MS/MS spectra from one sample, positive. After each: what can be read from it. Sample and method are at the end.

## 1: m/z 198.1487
81.070 (17, C6H9+ (loss of C5H11NO2)), 93.070 (26, C7H9+ (loss of C4H11NO2)), 95.085 (14, C7H11+ (loss of C4H9NO2)), 97.065 (22, C6H9O+ (loss of C5H11NO)), 107.085 (33, C8H11+ (loss of C3H9NO2)), 135.117 (88, C10H15+ (loss of CH5NO2)), 152.143 (76, C10H18N+ (loss of CH2O2)), 153.127 (37, C10H17O+ (loss of CH3NO)), 170.154 (16, C10H20NO+ (loss of CO)), 198.149 (100, C11H20NO2+ precursor)
Composition C11H20NO2+; not identified further. Elutes at 8.2 min.

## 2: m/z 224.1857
83.086 (6, C6H11+ (loss of C4H15NO4)), 89.060 (100, C4H9O2+ (loss of C6H17NO2)), 101.096 (17, C6H13O+ (loss of C4H13NO3)), 133.086 (34), 145.122 (15, C8H17O2+ (loss of C2H9NO2)), 151.097 (38, C6H15O4+ (loss of C4H11N)), 207.159 (35, C10H23O4+ (loss of NH3))
[M+NH4]+ of C10H22O4: Triethylene glycol monobutyl ether, CCCCOCCOCCOCCO. Elutes at 7.9 min.
Candidates for C10H22O4 [M+NH4]+, with the chance of each: Triethylene glycol monobutyl ether, CCCCOCCOCCOCCO: 0.96 | something else: 0.04

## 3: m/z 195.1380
89.060 (34), 95.086 (40, C7H11+ (loss of C5H8O2)), 99.044 (100, C5H7O2+ (loss of C7H12)), 107.086 (36, C8H11+ (loss of C4H8O2)), 119.086 (74, C9H11+ (loss of C3H8O2)), 135.117 (59, C10H15+ (loss of C2H4O2)), 137.096 (58, C9H13O+ (loss of C3H6O)), 159.117 (38, C12H15+ (loss of 2 H2O)), 177.128 (44, C12H17O+ (loss of H2O)), 195.138 (32, C12H19O2+ precursor)
Composition C12H19O2+; not identified further. Elutes at 8.0 min.

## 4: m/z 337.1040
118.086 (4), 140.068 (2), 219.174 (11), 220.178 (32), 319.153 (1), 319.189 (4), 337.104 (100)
No annotation. Elutes at 7.9 min.

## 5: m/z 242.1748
99.044 (100, C5H7O2+ (loss of C8H17NO)), 131.086 (8, C10H11+ (loss of C3H13NO3)), 147.117 (4, C11H15+ (loss of C2H9NO3)), 149.096 (41, C10H13O+ (loss of C3H11NO2)), 151.075 (6), 171.117 (6, C13H15+ (loss of H9NO3)), 189.127 (9, C13H17O+ (loss of 2 H2O + NH3)), 207.138 (14, C13H19O2+ (loss of H2O + NH3))
Ion C13H24NO3+, likely [M+NH4]+ of C13H20O3; structure open. Elutes at 8.3 min.
Candidates for C13H20O3 [M+NH4]+, with the chance of each: CC(=O)CCC1=C(C)CC(O)CC1(C)C=O: 0.19 | Isopolisin B, CC1=CCC(C)(C2(C)CCC(=O)O2)CC1O: 0.03 | something else: 0.78

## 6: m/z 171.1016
81.070 (11, C6H9+ (loss of C3H6O3)), 88.953 (9), 89.071 (11), 97.101 (15, C7H13+ (loss of C2H2O3)), 107.085 (42, C8H11+ (loss of CH2O2 + H2O)), 111.044 (10, C6H7O2+ (loss of C3H8O)), 125.096 (61, C8H13O+ (loss of CH2O2)), 143.107 (100, C8H15O2+ (loss of CO)), 153.091 (31, C9H13O2+ (loss of H2O)), 171.102 (15, C9H15O3+ precursor)
Composition C9H15O3+; not identified further. Elutes at 8.2 min.

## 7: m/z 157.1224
79.054 (25, C6H7+ (loss of C3H10O2)), 81.070 (82, C6H9+ (loss of C3H8O2)), 83.049 (22, C5H7O+ (loss of C4H10O)), 93.070 (76, C7H9+ (loss of C2H8O2)), 95.085 (57, C7H11+ (loss of C2H6O2)), 97.065 (47, C6H9O+ (loss of C3H8O)), 97.101 (89, C7H13+ (loss of C2H4O2)), 111.117 (28, C8H15+ (loss of CH2O2)), 121.101 (93, C9H13+ (loss of 2 H2O)), 139.112 (100, C9H15O+ (loss of H2O))
Ion C9H17O2+, likely [M+H]+ of C9H16O2; structure open. Elutes at 8.3 min.
Candidates for C9H16O2 [M+H]+, with the chance of each: Delta-nonalactone, CCCCC1CCCC(=O)O1: 0.31 | -Nonanolactone, CCCCCC1CCC(=O)O1: 0.10 | 3-Methyl-4-octanolide, CCCCC1OC(=O)CC1C: 0.03 | something else: 0.56

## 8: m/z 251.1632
95.085 (13, C7H11+ (loss of C8H12O3)), 133.101 (12, C10H13+ (loss of C5H10O3)), 157.101 (12, C12H13+ (loss of C3H10O3)), 173.096 (16, C12H13O+ (loss of C3H10O2)), 173.132 (18, C13H17+ (loss of C2H6O3)), 201.127 (19, C14H17O+ (loss of CH6O2)), 215.143 (13, C15H19O+ (loss of 2 H2O)), 219.138 (14, C14H19O2+ (loss of CH4O)), 233.153 (35, C15H21O2+ (loss of H2O)), 251.163 (100, C15H23O3+ precursor)
Composition C15H23O3+; not identified further. Elutes at 8.4 min.

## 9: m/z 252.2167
89.060 (93, C4H9O2+ (loss of C8H21NO2)), 101.096 (14, C6H13O+ (loss of C6H17NO3)), 133.086 (42, C6H13O3+ (loss of C6H17NO)), 145.123 (23), 151.097 (50, C6H15O4+ (loss of C6H15N)), 207.159 (100, C10H23O4+ (loss of C2H7N)), 252.216 (14, C12H30NO4+ precursor)
Ion C12H30NO4+, likely [M+NH4]+ of C12H26O4; structure open. Elutes at 7.9 min.

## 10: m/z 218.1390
95.086 (24, C7H11+ (loss of C3H9NO4)), 97.065 (6, C6H9O+ (loss of C4H11NO3)), 109.101 (35, C8H13+ (loss of C2H7NO4)), 115.075 (15, C6H11O2+ (loss of C4H9NO2)), 143.070 (27, C7H11O3+ (loss of C3H9NO)), 155.107 (100, C9H15O2+ (loss of CH5NO2)), 201.112 (23, C10H17O4+ (loss of NH3))
Composition C10H20NO4+; not identified further. Elutes at 8.0 min.

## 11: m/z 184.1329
79.054 (33, C6H7+ (loss of C4H11NO2)), 93.070 (23, C7H9+ (loss of C3H9NO2)), 99.044 (46, C5H7O2+ (loss of C5H11N)), 107.049 (21, C7H7O+ (loss of C3H11NO)), 107.085 (93, C8H11+ (loss of C2H7NO2)), 111.044 (21, C6H7O2+ (loss of C4H11N)), 117.070 (38, C9H9+ (loss of CH9NO2)), 135.080 (100, C9H11O+ (loss of CH7NO)), 153.091 (55, C9H13O2+ (loss of CH5N)), 184.133 (26, C10H18NO2+ precursor)
Composition C10H18NO2+; not identified further. Elutes at 8.5 min.

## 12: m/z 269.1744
119.086 (18, C9H11+ (loss of C6H14O4)), 133.101 (28, C10H13+ (loss of C5H12O4)), 159.081 (16), 171.117 (16, C13H15+ (loss of C2H10O4)), 173.133 (100, C13H17+ (loss of C2H8O4)), 177.091 (27), 193.122 (15, C12H17O2+ (loss of C3H8O2)), 197.132 (17, C15H17+ (loss of H8O4)), 215.143 (21, C15H19O+ (loss of 3 H2O)), 233.154 (53, C15H21O2+ (loss of 2 H2O))
Ion C15H25O4+, likely [M+H]+ of C15H24O4; structure open. Elutes at 8.0 min.

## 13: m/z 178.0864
91.054 (7, C7H7+ (loss of C3H5NO2)), 117.057 (15, C8H7N+•), 119.049 (18, C8H7O+ (loss of C2H5NO)), 132.081 (83, C9H10N+ (loss of CH2O2)), 150.092 (23, C9H12NO+ (loss of CO)), 160.076 (100, C10H10NO+ (loss of H2O)), 178.086 (38, C10H12NO2+ precursor)
Ion C10H12NO2+, likely [M+H]+ of C10H11NO2; structure open. Elutes at 8.0 min.

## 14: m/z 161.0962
95.086 (33, C7H11+ (loss of C4H2O)), 97.991 (21), 105.070 (26, C8H9+ (loss of C3H4O)), 116.002 (15), 119.085 (20, C9H11+ (loss of C2H2O)), 123.080 (22, C8H11O+ (loss of C3H2)), 126.044 (32), 133.065 (96, C9H9O+ (loss of C2H4)), 141.091 (22), 161.096 (100, C11H13O+ precursor)
Composition C11H13O+; not identified further. Elutes at 8.4 min.

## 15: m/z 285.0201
92.049 (13, C6H6N+ (loss of C4H4ClN3O2S)), 108.044 (34, C6H6NO+ (loss of C4H4ClN3OS)), 130.017 (5, C4H5ClN3+ (loss of C6H5NO2S)), 156.011 (100, C6H6NO2S+ (loss of C4H4ClN3)), 285.020 (16, C10H10ClN4O2S+ precursor)
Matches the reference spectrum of Sulfachloropyridazine. Formula C10H9ClN4O2S, ion [M+H]+, structure Nc1ccc(S(=O)(=O)Nc2ccc(Cl)nn2)cc1. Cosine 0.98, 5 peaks. Elutes at 8.3 min.

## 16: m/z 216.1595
93.070 (5, C7H9+ (loss of C4H13NO3)), 97.065 (6, C6H9O+ (loss of C5H13NO2)), 107.085 (7, C8H11+ (loss of C3H11NO3)), 135.117 (27, C10H15+ (loss of CH7NO3)), 152.143 (23, C10H18N+ (loss of CH2O2 + H2O)), 153.127 (15, C10H17O+ (loss of CH5NO2)), 163.112 (4, C11H15O+ (loss of 2 H2O + NH3)), 170.154 (9, C10H20NO+ (loss of CH2O2)), 180.138 (7, C11H18NO+ (loss of 2 H2O)), 198.149 (100, C11H20NO2+ (loss of H2O))
Ion C11H22NO3+, likely [M+H]+ of C11H21NO3; structure open. Elutes at 8.2 min.
Candidates for C11H21NO3 [M+H]+, with the chance of each: 11-amino-11-oxoundecanoic acid, NC(=O)CCCCCCCCCC(=O)O (in silico): 0.19 | 11-amino-2-oxoundecanoic acid, NCCCCCCCCCC(=O)C(=O)O: 0.03 | something else: 0.78

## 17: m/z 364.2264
130.065 (22, C9H8N+), 143.073 (95, C10H9N+•), 179.107 (6, C11H15O2+ (loss of C13H15N)), 219.174 (8, C15H23O+ (loss of C9H7NO)), 364.227 (100, C24H30NO2+ precursor)
Composition C24H30NO2+; not identified further. Elutes at 8.2 min.

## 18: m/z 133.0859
89.002 (22), 89.060 (100, C4H9O2+ (loss of C2H4O)), 90.001 (7), 98.007 (12), 99.006 (4), 105.070 (11), 117.960 (7), 133.086 (6, C6H13O3+ precursor)
Composition C6H13O3+; not identified further. Possibly formed in the source. Elutes at 7.9 min.

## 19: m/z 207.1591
83.086 (6, C6H11+ (loss of C4H12O4)), 89.060 (100, C4H9O2+ (loss of C6H14O2)), 101.096 (13, C6H13O+ (loss of C4H10O3)), 133.086 (13, C6H13O3+ (loss of C4H10O)), 151.097 (8, C6H15O4+ (loss of C4H8))
Composition C10H23O4+; not identified further. Elutes at 7.9 min.

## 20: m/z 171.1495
83.086 (14, C6H11+ (loss of C3H8N2O)), 88.953 (4), 89.071 (74, C3H9N2O+ (loss of C6H10)), 130.123 (34, C7H16NO+ (loss of C2H3N)), 171.149 (100, C9H19N2O+ precursor)
Composition C9H19N2O+; not identified further. Elutes at 8.4 min.

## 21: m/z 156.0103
92.049 (69, C6H6N+ (loss of O2S)), 108.044 (100, C6H6NO+ (loss of OS)), 110.060 (36), 156.011 (7, C6H6NO2S+ precursor)
[M+H-H2O]+ of C6H7NO3S: Sulfanilic acid, Nc1ccc(S(=O)(=O)O)cc1, or an isomer much like it. Elutes at 8.1 min.
Candidates for C6H7NO3S [M+H-H2O]+, with the chance of each: Sulfanilic acid, Nc1ccc(S(=O)(=O)O)cc1: 0.48 | something else: 0.52

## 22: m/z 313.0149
93.034 (13, C6H5O+), 108.044 (6, C6H6NO+), 120.044 (22, C7H6NO+ (loss of C4H4ClN3O2S)), 130.017 (13, C4H5ClN3+ (loss of C7H5NO3S)), 136.039 (26, C7H6NO2+ (loss of C4H4ClN3OS)), 138.055 (12, C7H8NO2+ (loss of C4H2ClN3OS)), 148.051 (27, C7H6N3O+ (loss of C4H4ClNO2S)), 184.006 (100, C7H6NO3S+ (loss of C4H4ClN3)), 247.038 (4, C11H8ClN4O+ (loss of H2O2S)), 313.015 (57, C11H10ClN4O3S+ precursor)
Ion C11H10ClN4O3S+, likely [M+H]+ of C11H9ClN4O3S; structure open. Likely class: Benzene and substituted derivatives. Elutes at 7.9 min.
Candidates for C11H9ClN4O3S [M+H]+, with the chance of each: N-[4-[(6-chloropyridazin-3-yl)sulfamoyl]phenyl]formamide, O=CNc1ccc(S(=O)(=O)Nc2ccc(Cl)nn2)cc1 (in silico): 0.23 | something else: 0.77

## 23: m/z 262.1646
93.070 (5, C7H9+ (loss of C5H15NO5)), 107.086 (49, C8H11+ (loss of C4H13NO5)), 121.101 (47, C9H13+ (loss of C3H11NO5)), 139.112 (54, C9H15O+ (loss of C3H9NO4)), 149.096 (23, C10H13O+ (loss of C2H11NO4)), 167.107 (100, C10H15O2+ (loss of C2H9NO3)), 175.028 (6), 185.117 (49, C10H17O3+ (loss of C2H7NO2))
Ion C12H24NO5+, likely [M+NH4]+ of C12H20O5; structure open. Elutes at 8.0 min.

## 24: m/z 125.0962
79.054 (29, C6H7+ (loss of C2H6O)), 81.015 (10), 81.070 (45, C6H9+ (loss of C2H4O)), 83.049 (12, C5H7O+ (loss of C3H6)), 83.086 (15, C6H11+ (loss of C2H2O)), 90.020 (7), 97.101 (47, C7H13+ (loss of CO)), 107.086 (28, C8H11+ (loss of H2O)), 109.065 (5, C7H9O+ (loss of CH4)), 125.096 (100, C8H13O+ precursor)
Composition C8H13O+; not identified further. Elutes at 8.0 min.

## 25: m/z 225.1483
81.070 (52, C6H9+ (loss of C7H12O3)), 101.060 (100, C5H9O2+ (loss of C8H12O)), 107.086 (56, C8H11+ (loss of C5H10O3)), 111.044 (76, C6H7O2+ (loss of C7H14O)), 121.101 (44, C9H13+ (loss of C4H8O3)), 129.055 (67, C6H9O3+ (loss of C7H12)), 149.096 (50, C10H13O+ (loss of C3H8O2)), 161.132 (75, C12H17+ (loss of CH2O2 + H2O)), 189.128 (55, C13H17O+ (loss of 2 H2O)), 207.138 (65, C13H19O2+ (loss of H2O))
Composition C13H21O3+; not identified further. Elutes at 8.2 min.

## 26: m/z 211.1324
93.070 (42, C7H9+ (loss of C5H10O3)), 95.049 (51, C6H7O+ (loss of C6H12O2)), 99.044 (100, C5H7O2+ (loss of C7H12O)), 109.101 (35, C8H13+ (loss of C4H6O3)), 133.101 (43, C10H13+ (loss of C2H6O3)), 149.060 (59, C9H9O2+ (loss of C3H10O)), 151.112 (56, C10H15O+ (loss of C2H4O2)), 169.122 (82, C10H17O2+ (loss of C2H2O)), 193.122 (45, C12H17O2+ (loss of H2O)), 211.132 (51, C12H19O3+ precursor)
Composition C12H19O3+; not identified further. Elutes at 8.4 min.

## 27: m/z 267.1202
139.075 (5, C8H11O2+ (loss of C4H9NaO3)), 207.099 (100, C10H16NaO3+ (loss of C2H4O2)), 249.148 (5), 267.120 (36, C12H20NaO5+ precursor)
Ion C12H20NaO5+, likely [M+Na]+ of C12H20O5; structure open. Elutes at 8.0 min.

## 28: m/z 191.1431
81.070 (14, C6H9+ (loss of C7H10O)), 91.054 (13, C7H7+ (loss of C6H12O)), 93.070 (15, C7H9+ (loss of C6H10O)), 105.070 (40, C8H9+ (loss of C5H10O)), 107.086 (20, C8H11+ (loss of C5H8O)), 131.086 (38, C10H11+ (loss of C3H8O)), 133.101 (100, C10H13+ (loss of C3H6O)), 145.101 (23, C11H13+ (loss of C2H6O)), 173.133 (35, C13H17+ (loss of H2O)), 191.143 (35, C13H19O+ precursor)
Composition C13H19O+; not identified further. Elutes at 8.0 min.

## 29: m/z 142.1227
79.054 (4, C6H7+ (loss of C2H9NO)), 81.070 (7, C6H9+ (loss of C2H7NO)), 83.086 (70, C6H11+ (loss of C2H5NO)), 86.060 (18, C4H8NO+ (loss of C4H8)), 97.101 (100, C7H13+ (loss of CH3NO)), 100.076 (8, C5H10NO+ (loss of C3H6)), 100.112 (17, C6H14N+ (loss of C2H2O)), 107.085 (14, C8H11+ (loss of H2O + NH3)), 125.096 (63, C8H13O+ (loss of NH3)), 142.123 (68, C8H16NO+ precursor)
Composition C8H16NO+; not identified further. Elutes at 8.5 min.

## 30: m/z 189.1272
105.070 (17, C8H9+ (loss of C5H8O)), 119.085 (19, C9H11+ (loss of C4H6O)), 131.085 (100, C10H11+ (loss of C3H6O)), 143.086 (16, C11H11+ (loss of C2H6O)), 145.101 (14, C11H13+ (loss of C2H4O)), 147.117 (42, C11H15+ (loss of C2H2O)), 156.093 (16, C12H12+•), 165.021 (14), 171.117 (39, C13H15+ (loss of H2O)), 189.127 (81, C13H17O+ precursor)
Composition C13H17O+; not identified further. Elutes at 8.5 min.

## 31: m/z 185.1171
81.070 (5, C6H9+ (loss of C4H8O3)), 84.960 (5), 93.070 (11, C7H9+ (loss of C3H8O3)), 95.085 (9, C7H11+ (loss of C3H6O3)), 107.085 (100, C8H11+ (loss of C2H6O3)), 109.065 (5, C7H9O+ (loss of C3H8O2)), 121.101 (85, C9H13+ (loss of CH2O2 + H2O)), 139.112 (61, C9H15O+ (loss of CH2O2)), 149.096 (19, C10H13O+ (loss of 2 H2O)), 167.107 (34, C10H15O2+ (loss of H2O))
Composition C10H17O3+; not identified further. Elutes at 8.2 min.

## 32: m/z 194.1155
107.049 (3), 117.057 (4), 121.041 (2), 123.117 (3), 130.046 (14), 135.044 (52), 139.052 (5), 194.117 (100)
No annotation. Elutes at 8.2 min.

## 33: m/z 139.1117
79.054 (18, C6H7+ (loss of C3H8O)), 81.070 (48, C6H9+ (loss of C3H6O)), 83.049 (12, C5H7O+ (loss of C4H8)), 93.070 (54, C7H9+ (loss of C2H6O)), 95.085 (53, C7H11+ (loss of C2H4O)), 97.065 (19, C6H9O+ (loss of C3H6)), 97.101 (12, C7H13+ (loss of C2H2O)), 111.117 (6, C8H15+ (loss of CO)), 121.101 (57, C9H13+ (loss of H2O)), 139.112 (100, C9H15O+ precursor)
Composition C9H15O+; not identified further. Elutes at 8.4 min.

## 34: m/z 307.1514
95.086 (1, C7H11+), 97.065 (1, C6H9O+), 99.044 (1, C5H7O2+), 109.101 (2, C8H13+ (loss of C7H11NaO5)), 121.101 (2, C9H13+ (loss of C6H11NaO5)), 141.091 (1, C8H13O2+ (loss of C7H11NaO3)), 289.142 (2, C15H22NaO4+ (loss of H2O)), 289.181 (1), 293.175 (1), 307.151 (100, C15H24NaO5+ precursor)
Composition C15H24NaO5+; not identified further. Elutes at 8.0 min.
Candidates for C15H24O5 [M+Na]+, with the chance of each: CCCCC(C)CCCC1=C(O)C(CC(=O)O)OC1=O: 0.16 | something else: 0.84

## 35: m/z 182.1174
84.044 (100, C4H6NO+ (loss of C6H10O)), 98.060 (47, C5H8NO+ (loss of C5H8O)), 99.080 (10, C6H11O+ (loss of C4H5NO)), 112.967 (27), 126.055 (31, C6H8NO2+ (loss of C4H8)), 130.977 (13), 154.123 (81, C9H16NO+ (loss of CO)), 158.972 (14), 164.107 (33, C10H14NO+ (loss of H2O)), 182.117 (40, C10H16NO2+ precursor)
Ion C10H16NO2+, likely [M+H]+ of C10H15NO2; structure open. Elutes at 8.2 min.
Candidates for C10H15NO2 [M+H]+, with the chance of each: ethypicone, CCC1(CC)C(=O)NC=C(C)C1=O: 0.33 | 3,3-diethyl-1-methylpyridine-2,4-dione, CCC1(CC)C(=O)C=CN(C)C1=O: 0.03 | something else: 0.64

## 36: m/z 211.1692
85.065 (43, C5H9O+ (loss of C8H14O)), 99.044 (48, C5H7O2+ (loss of C8H16)), 105.070 (55, C8H9+ (loss of C5H14O2)), 107.086 (100, C8H11+ (loss of C5H12O2)), 113.060 (25, C6H9O2+ (loss of C7H14)), 133.101 (53, C10H13+ (loss of C3H10O2)), 135.117 (32, C10H15+ (loss of C3H8O2)), 175.112 (25), 175.148 (49, C13H19+ (loss of 2 H2O)), 193.159 (31, C13H21O+ (loss of H2O))
Ion C13H23O2+, likely [M+H]+ of C13H22O2; structure open. Elutes at 8.2 min.

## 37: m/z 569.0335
92.049 (9, C6H6N+), 108.044 (22, C6H6NO+), 156.011 (100), 285.020 (63)
Composition C20H19Cl2N8O4S2+; not identified further. Elutes at 8.1 min.

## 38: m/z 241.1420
83.049 (70, C5H7O+ (loss of C8H14O3)), 95.085 (87, C7H11+ (loss of C6H10O4)), 99.044 (55, C5H7O2+ (loss of C8H14O2)), 107.085 (45, C8H11+ (loss of C5H10O4)), 121.101 (97, C9H13+ (loss of C4H8O4)), 123.080 (47, C8H11O+ (loss of C5H10O3)), 123.117 (100, C9H15+ (loss of C4H6O4)), 181.122 (54, C11H17O2+ (loss of C2H4O2)), 223.166 (46), 241.141 (45, C13H21O4+ precursor)
Composition C13H21O4+; not identified further. Elutes at 8.4 min.
